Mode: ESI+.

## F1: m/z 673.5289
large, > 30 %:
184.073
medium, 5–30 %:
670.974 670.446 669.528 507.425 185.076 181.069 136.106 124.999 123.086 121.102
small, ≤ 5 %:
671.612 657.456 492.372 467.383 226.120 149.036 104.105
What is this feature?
Fragments are those of a sphingomyelin. Mass fits SM 32:2;O2, C37H73N2O6P, as [M+H]+. Retention 543 s.

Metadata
Sample origin: Homo sapiens
Instrument: maXis
Sample metadata: extract: ethyl acetate and methanol; clinical group: cystic fibrosis; material: sputum; method: Bruker maXis Impact II, C18 reversed-phase LC-MS/MS
Data set: Longitudinal CF Sputum Samples
